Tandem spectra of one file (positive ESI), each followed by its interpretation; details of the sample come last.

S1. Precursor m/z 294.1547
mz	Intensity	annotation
116.112	50
127.045	43
128.111	65
132.103	51	C6H14NO2+
138.056	42	C7H8NO2+
143.060	61
152.059	56
156.071	44
161.072	120
168.071	50
168.106	50
170.119	90	C9H16NO2+
212.129	326	C11H18NO3+
213.140	44
230.138	999	C11H20NO4+
231.118	38
231.150	93
248.154	44
258.134	423	C12H20NO5+
259.138	48
276.142	173	C12H22NO6+
277.146	58
Annotation: C12H24NO7+; most likely C12H23NO7 as [M+H]+. No structure assigned. Likely class: Carboxylic acids and derivatives. Confidence 0.94. Retention 21 s.

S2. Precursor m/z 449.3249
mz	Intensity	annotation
143.087	264	C11H11+
145.103	376	C11H13+
147.117	360	C11H15+
149.137	270
157.092	364
159.116	553	C12H15+
161.135	351
171.121	308
173.134	324	C13H17+
185.133	360	C14H17+
187.149	425	C14H19+
199.152	400
213.165	700	C16H21+
215.182	327	C16H23+
227.182	400	C17H23+
253.196	999
255.212	293	C19H27+
281.226	515
351.305	649	C26H39+
395.295	266	C27H39O2+
413.303	989	C27H41O3+
414.306	511
Annotation: C27H46O6, seen as [M+H-H2O]+. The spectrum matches Varanic acid, CC(CCC(O)C(C)C(=O)O)C1CCC2C3C(O)CC4CC(O)CCC4(C)C3CC(O)C12C (MSI level 2). (Lipids and lipid-like molecules > Steroids and steroid derivatives). Retention 303 s.

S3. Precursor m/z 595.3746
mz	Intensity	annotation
146.067	81
159.097	234
188.073	999	C11H10NO2+
189.074	144
205.064	133
205.097	855	C11H13N2O2+
209.137	224	C9H21O5+
211.148	92	C16H19+
213.168	100
223.145	89	C12H19N2O2+
227.140	157	C11H19N2O3+
227.179	84	C17H23+
229.158	174
241.170	72
293.217	103
295.226	72
319.243	349
337.252	635
338.259	271
495.335	76	C34H43N2O+
541.349	354	C35H45N2O3+
542.344	118	C32H48NO6+
Annotation: C35H50N2O6, [M+H]+: Trp-CA or an isomer (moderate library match). CC(CCC(=O)NC(Cc1c[nH]c2ccccc12)C(=O)O)C1CCC2C3C(O)CC4CC(O)CCC4(C)C3CC(O)C12C Ambiguous: Trp-bMCA (CC(CCC(=O)NC(Cc1c[nH]c2ccccc12)C(=O)O)C1CCC2C3C(O)C(O)C4CC(O)CCC4(C)C3CCC12C) fits too. Retention 311 s.

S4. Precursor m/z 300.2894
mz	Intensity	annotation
95.091	56
99.051	65
105.072	64
107.089	119
108.094	46
123.130	38
131.052	38
181.103	45
236.238	40	C16H30N+
251.198	46
252.268	546	C17H34N+
253.260	95
264.224	54
264.267	611	C18H34N+
265.247	46
265.276	50
268.017	59
269.992	38
281.215	41
282.280	999	C18H36NO+
283.282	105
284.288	50
Annotation: C18H38NO2+; most likely C18H37NO2 as [M+H]+. No structure assigned. Confidence 0.95. Retention 324 s.

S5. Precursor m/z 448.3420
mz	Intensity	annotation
135.051	99
137.065	85
147.050	100
149.062	460	C9H9O2+
152.074	137
161.062	527	C10H9O2+
164.070	370	C9H10NO2+
165.054	148	C9H9O3+
165.078	84
175.040	93	C10H7O3+
175.078	244	C11H11O2+
189.095	81
193.052	579	C10H9O4+
195.066	109	C10H11O4+
254.283	131	C17H36N+
385.310	131	C26H41O2+
402.339	999	C26H44NO2+
403.342	182
404.352	255	C26H46NO2+
405.355	91
446.326	141
448.343	806	C27H46NO4+ (precursor)
Annotation: Ion formula C27H46NO4+; adduct and structure open. Confidence 0.99. Retention 375 s.

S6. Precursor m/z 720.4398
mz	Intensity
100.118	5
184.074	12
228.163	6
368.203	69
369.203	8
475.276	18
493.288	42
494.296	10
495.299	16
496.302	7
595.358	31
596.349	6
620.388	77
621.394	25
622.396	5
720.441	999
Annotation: Ion formula C36H63N3NaO10+; adduct and structure open. Likely class: Peptidomimetics. This ion alone may not settle the call. Confidence 0.95. Retention 398 s.

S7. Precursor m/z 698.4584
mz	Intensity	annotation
100.115	376
184.075	151
200.165	809	C11H22NO2+
201.167	70
210.151	54	C12H20NO2+
228.160	999	C12H22NO3+
229.164	136
328.211	191
329.191	23
371.245	22
455.297	31
598.408	38
599.406	32
Annotation: Ion formula C36H64N3O10+; adduct and structure open. Likely class: Peptidomimetics. Confidence 0.97. Retention 398 s.

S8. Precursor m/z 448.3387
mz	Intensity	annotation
119.051	198	C8H7O+
123.045	352	C7H7O2+
123.117	60
125.005	37
136.019	85
136.076	999	C8H10NO+
137.080	107
147.045	122	C9H7O2+
148.014	37
165.056	938	C9H9O3+
166.051	107
167.067	69
172.953	43
182.044	45
182.084	549	C9H12NO3+
183.078	48
184.072	65
191.008	61
284.163	41
337.213	37
367.263	44
380.357	51
Annotation: C27H45NO4, [M+H]+, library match (level 2). SMILES CCCCCCCCCCCCCCCCCC(=O)NC(Cc1ccc(O)cc1)C(=O)O Chain, branch and double-bond positions are not determined. Retention 437 s.

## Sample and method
Source given for the study: animalia
Instrument: maXis
Preparation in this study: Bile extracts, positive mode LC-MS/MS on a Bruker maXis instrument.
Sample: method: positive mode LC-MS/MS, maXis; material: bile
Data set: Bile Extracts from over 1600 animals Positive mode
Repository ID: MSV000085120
